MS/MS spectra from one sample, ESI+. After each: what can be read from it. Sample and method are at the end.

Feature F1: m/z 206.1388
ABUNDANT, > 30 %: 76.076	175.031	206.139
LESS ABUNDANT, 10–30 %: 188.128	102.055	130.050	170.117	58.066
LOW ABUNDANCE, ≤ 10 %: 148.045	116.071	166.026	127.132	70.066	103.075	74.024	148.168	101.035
Likely formula C9H19NO4 ([M+H]+, ion C9H20NO4+). Class: Fatty Acyls. tR 35 s.
Peaks:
- 58.066 C3H8N+
- 70.066 C4H8N+
- 74.024 C2H4NO2+
- 76.076 C3H10NO+
- 102.055 C4H8NO2+
- 103.075 C5H11O2+
- 116.071 C5H10NO2+ (loss of C4H10O2)
- 170.117 C9H16NO2+ (loss of 2 H2O)
- 188.128 C9H18NO3+ (loss of H2O)
- 206.139 precursor
Candidates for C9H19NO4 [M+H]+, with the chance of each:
- Dexpanthenol, CC(C)(CO)C(O)C(=O)NCCCO (0.30)
- not listed (0.70)

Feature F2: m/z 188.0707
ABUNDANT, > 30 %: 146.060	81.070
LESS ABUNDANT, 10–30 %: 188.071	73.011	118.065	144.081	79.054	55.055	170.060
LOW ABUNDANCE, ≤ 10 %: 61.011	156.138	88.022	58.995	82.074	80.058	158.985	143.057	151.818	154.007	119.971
Composition C11H10NO2+; not identified further. tR 171 s.
Peaks:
- 79.054 C6H7+
- 118.065 C8H8N+ (loss of C3H2O2)
- 144.081 C10H10N+ (loss of CO2)
- 146.060 C9H8NO+ (loss of C2H2O)
- 170.060 C11H8NO+ (loss of H2O)
- 188.071 precursor

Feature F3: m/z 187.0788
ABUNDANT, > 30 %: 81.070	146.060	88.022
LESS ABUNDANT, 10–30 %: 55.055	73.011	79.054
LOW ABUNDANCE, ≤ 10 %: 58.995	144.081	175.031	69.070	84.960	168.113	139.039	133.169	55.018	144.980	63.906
Composition C9H15O2S+; not identified further. Another ion of the same compound would help confirm this. tR 173 s.
Peaks:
- 55.018 C3H3O+
- 55.055 C4H7+
- 58.995 C2H3S+
- 69.070 C5H9+
- 73.011 C3H5S+
- 79.054 C6H7+
- 81.070 C6H9+

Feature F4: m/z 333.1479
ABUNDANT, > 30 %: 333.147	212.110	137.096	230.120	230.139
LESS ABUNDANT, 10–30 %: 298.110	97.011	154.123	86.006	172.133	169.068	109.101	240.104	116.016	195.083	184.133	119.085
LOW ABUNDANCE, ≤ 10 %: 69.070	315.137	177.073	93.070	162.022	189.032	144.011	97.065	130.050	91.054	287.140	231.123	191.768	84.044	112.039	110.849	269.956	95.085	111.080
Likely formula C14H24N2O5S ([M+H]+, ion C14H25N2O5S+). Class: Carboxylic acids and derivatives. tR 183 s.
Peaks:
- 69.070 C5H9+
- 84.044 C4H6NO+
- 86.006 C3H4NS+
- 91.054 C7H7+
- 93.070 C7H9+
- 97.011 C5H5S+
- 97.065 C6H9O+
- 109.101 C8H13+
- 116.016 C4H6NOS+
- 119.085 C9H11+
- 130.050 C5H8NO3+
- 137.096 C9H13O+
- 144.011 C5H6NO2S+
- 154.123 C9H16NO+
- 162.022 C5H8NO3S+
- 169.068 C9H13OS+
- 172.133 C9H18NO2+
- 177.073 C11H13S+
- 184.133 C10H18NO2+
- 189.032 C6H9N2O3S+
- 195.083 C11H15OS+
- 212.110 C11H18NOS+
- 230.120 C11H20NO2S+
- 230.139 C11H20NO4+
- 240.104 C12H18NO2S+ (loss of C2H7NO3)
- 315.137 C14H23N2O4S+ (loss of H2O)
- 333.147 precursor
Candidates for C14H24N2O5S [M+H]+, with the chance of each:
- O=C(O)CCCCCCCC1NC(C(=O)NCC(=O)O)CS1 (in silico) (0.17)
- not listed (0.83)

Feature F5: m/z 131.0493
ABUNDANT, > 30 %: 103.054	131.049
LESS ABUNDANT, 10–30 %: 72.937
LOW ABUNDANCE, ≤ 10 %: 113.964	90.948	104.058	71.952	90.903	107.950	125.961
Composition C9H7O+; not identified further. tR 184 s.
Peaks:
- 103.054 C8H7+ (loss of CO)
- 131.049 precursor

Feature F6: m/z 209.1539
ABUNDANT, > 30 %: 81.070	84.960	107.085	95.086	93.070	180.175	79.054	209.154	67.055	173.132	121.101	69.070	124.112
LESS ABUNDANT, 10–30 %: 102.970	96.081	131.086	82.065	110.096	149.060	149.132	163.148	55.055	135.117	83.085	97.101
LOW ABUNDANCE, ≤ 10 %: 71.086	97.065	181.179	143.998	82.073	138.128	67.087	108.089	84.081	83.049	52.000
Composition C13H21O2+; not identified further. tR 258 s.
Peaks:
- 55.055 C4H7+
- 67.055 C5H7+
- 69.070 C5H9+
- 71.086 C5H11+
- 79.054 C6H7+
- 81.070 C6H9+
- 83.049 C5H7O+
- 83.085 C6H11+
- 93.070 C7H9+
- 95.086 C7H11+
- 97.065 C6H9O+
- 97.101 C7H13+
- 107.085 C8H11+
- 121.101 C9H13+ (loss of C4H8O2)
- 131.086 C10H11+ (loss of C3H10O2)
- 135.117 C10H15+ (loss of C3H6O2)
- 149.132 C11H17+ (loss of C2H4O2)
- 163.148 C12H19+ (loss of CH2O2)
- 173.132 C13H17+ (loss of 2 H2O)
- 209.154 precursor

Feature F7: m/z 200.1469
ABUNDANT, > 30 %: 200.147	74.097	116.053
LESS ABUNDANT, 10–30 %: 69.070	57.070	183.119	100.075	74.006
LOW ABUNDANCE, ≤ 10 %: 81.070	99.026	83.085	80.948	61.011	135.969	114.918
Composition C11H22NS+; not identified further. tR 261 s.
Peaks:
- 57.070 C4H9+
- 61.011 C2H5S+
- 69.070 C5H9+
- 74.006 C2H4NS+
- 74.097 C4H12N+
- 81.070 C6H9+
- 83.085 C6H11+
- 99.026 C5H7S+
- 116.053 C5H10NS+ (loss of C6H12)
- 183.119 C11H19S+ (loss of NH3)
- 200.147 precursor
Candidates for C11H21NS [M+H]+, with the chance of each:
- S=C1CCCCCCCCCCN1 (in silico) (0.06)
- 1-isothiocyanatodecane, CCCCCCCCCCN=C=S (0.05)
- not listed (0.89)

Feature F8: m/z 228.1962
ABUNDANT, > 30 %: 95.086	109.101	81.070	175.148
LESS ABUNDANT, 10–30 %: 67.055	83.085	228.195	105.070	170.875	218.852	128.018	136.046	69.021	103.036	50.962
Composition C13H26NO2+; not identified further. tR 275 s.
Peaks:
- 67.055 C5H7+
- 81.070 C6H9+
- 83.085 C6H11+
- 95.086 C7H11+
- 105.070 C8H9+
- 109.101 C8H13+
- 175.148 C13H19+ (loss of 2 H2O + NH3)
- 228.195 precursor

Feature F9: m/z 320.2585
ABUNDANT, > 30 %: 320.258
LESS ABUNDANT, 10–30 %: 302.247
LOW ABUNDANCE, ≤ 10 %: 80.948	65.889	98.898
Composition C20H34NO2+; not identified further. tR 289 s.
Peaks:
- 302.247 C20H32NO+ (loss of H2O)
- 320.258 precursor
Candidates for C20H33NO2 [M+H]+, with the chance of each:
- CC(O)C1CCC2C3CCC4NC(=O)CCC4(C)C3CCC12C (0.08)
- CC12CCCC1C1CCC3CC(=O)NC(CO)CC3(C)C1CC2 (0.03)
- not listed (0.89)

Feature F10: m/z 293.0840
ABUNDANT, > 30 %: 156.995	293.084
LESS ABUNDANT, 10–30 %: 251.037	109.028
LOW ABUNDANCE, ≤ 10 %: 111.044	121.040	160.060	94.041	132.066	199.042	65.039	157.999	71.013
C15H16O4S, seen as [M+H]+; assigned to 4-((4-Isopropoxyphenyl)sulfonyl)phenol, CC(C)Oc1ccc(S(=O)(=O)c2ccc(O)cc2)cc1. Class: Benzene and substituted derivatives. tR 298 s.
Peaks:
- 109.028 C6H5O2+
- 111.044 C6H7O2+
- 156.995 C6H5O3S+
- 251.037 C12H11O4S+ (loss of C3H6)
- 293.084 precursor
Candidates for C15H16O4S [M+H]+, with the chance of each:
- 4-((4-Isopropoxyphenyl)sulfonyl)phenol, CC(C)Oc1ccc(S(=O)(=O)c2ccc(O)cc2)cc1 (0.91)
- not listed (0.09)

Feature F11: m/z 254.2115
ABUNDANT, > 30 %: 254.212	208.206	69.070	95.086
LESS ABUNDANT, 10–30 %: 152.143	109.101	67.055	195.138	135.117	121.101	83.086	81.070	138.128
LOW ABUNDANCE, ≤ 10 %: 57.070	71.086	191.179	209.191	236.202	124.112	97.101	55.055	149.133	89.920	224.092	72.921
Composition C15H28NO2+; not identified further. tR 300 s.
Peaks:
- 55.055 C4H7+
- 57.070 C4H9+
- 67.055 C5H7+
- 69.070 C5H9+
- 71.086 C5H11+
- 81.070 C6H9+
- 83.086 C6H11+
- 95.086 C7H11+
- 97.101 C7H13+
- 109.101 C8H13+
- 121.101 C9H13+
- 124.112 C8H14N+
- 135.117 C10H15+
- 138.128 C9H16N+
- 149.133 C11H17+
- 152.143 C10H18N+
- 191.179 C14H23+ (loss of CH5NO2)
- 195.138 C12H19O2+ (loss of C3H9N)
- 208.206 C14H26N+ (loss of CH2O2)
- 209.191 C14H25O+ (loss of CH3NO)
- 254.212 precursor

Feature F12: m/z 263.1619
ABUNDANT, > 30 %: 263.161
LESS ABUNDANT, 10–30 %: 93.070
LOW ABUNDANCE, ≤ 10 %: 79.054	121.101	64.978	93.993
Composition C14H24NaO3+; not identified further. Another ion of the same compound would help confirm this. tR 305 s.
Peaks:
- 79.054 C6H7+
- 93.070 C7H9+
- 121.101 C9H13+
- 263.161 precursor

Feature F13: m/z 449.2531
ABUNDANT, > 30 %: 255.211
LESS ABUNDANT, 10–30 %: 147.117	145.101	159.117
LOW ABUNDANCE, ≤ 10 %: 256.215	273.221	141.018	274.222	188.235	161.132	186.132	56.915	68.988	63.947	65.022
Composition C25H37O7+; not identified further. Class: Steroids and steroid derivatives. tR 325 s.
Peaks:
- 141.018 C6H5O4+
- 145.101 C11H13+
- 147.117 C11H15+
- 159.117 C12H15+
- 161.132 C12H17+
- 255.211 C19H27+
- 273.221 C19H29O+
Candidates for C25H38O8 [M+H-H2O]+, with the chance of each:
- Androsterone glucuronide, CC12CCC3C(CCC4CC(OC5OC(C(=O)O)C(O)C(O)C5O)CCC43C)C1CCC2=O (0.30)
- 5alpha-dihydrotestosterone 17-O-(beta-glucuronate), CC12CCC(=O)CC1CCC1C2CCC2(C)C(OC3OC(C(=O)O)C(O)C(O)C3O)CCC12 (0.12)
- not listed (0.58)

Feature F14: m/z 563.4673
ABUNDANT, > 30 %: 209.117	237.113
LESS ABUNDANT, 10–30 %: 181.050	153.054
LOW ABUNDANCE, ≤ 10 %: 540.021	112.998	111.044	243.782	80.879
Likely formula C35H62O5 ([M+H]+, ion C35H63O5+). tR 622 s.
Peaks:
- 111.044 C6H7O2+
- 153.054 C8H9O3+
- 181.050 C9H9O4+
- 209.117 C12H17O3+
- 237.113 C13H17O4+

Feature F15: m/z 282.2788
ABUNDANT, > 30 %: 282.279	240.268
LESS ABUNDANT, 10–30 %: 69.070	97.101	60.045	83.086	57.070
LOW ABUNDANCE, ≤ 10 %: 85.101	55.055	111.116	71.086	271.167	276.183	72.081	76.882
Composition C18H36NO+; not identified further. tR 707 s.
Peaks:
- 55.055 C4H7+
- 57.070 C4H9+
- 60.045 C2H6NO+
- 69.070 C5H9+
- 71.086 C5H11+
- 72.081 C4H10N+
- 83.086 C6H11+
- 85.101 C6H13+
- 97.101 C7H13+
- 111.116 C8H15+
- 240.268 C16H34N+ (loss of C2H2O)
- 282.279 precursor
Candidates, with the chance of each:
- N-[(E)-hexadec-2-enyl]acetamide, CCCCCCCCCCCCCC=CCNC(C)=O as [M+H]+ (0.44)
- N-[(2S,3R)-3-hydroxyhexadecan-2-yl]acetamide, CCCCCCCCCCCCCC(O)C(C)NC(C)=O as [M+H-H2O]+ (0.08)
- not listed (0.48)

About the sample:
Species: Homo sapiens
Instrument: Q Exactive
Sample: material: blood plasma; extract: methanol-water (4:1); clinical group: sleep deprivation; time: Visit2; sampling clock time: 23:15; method: C18 positive mode Q Exactive
Data set: ONR Primary - Human-Plasma
Repository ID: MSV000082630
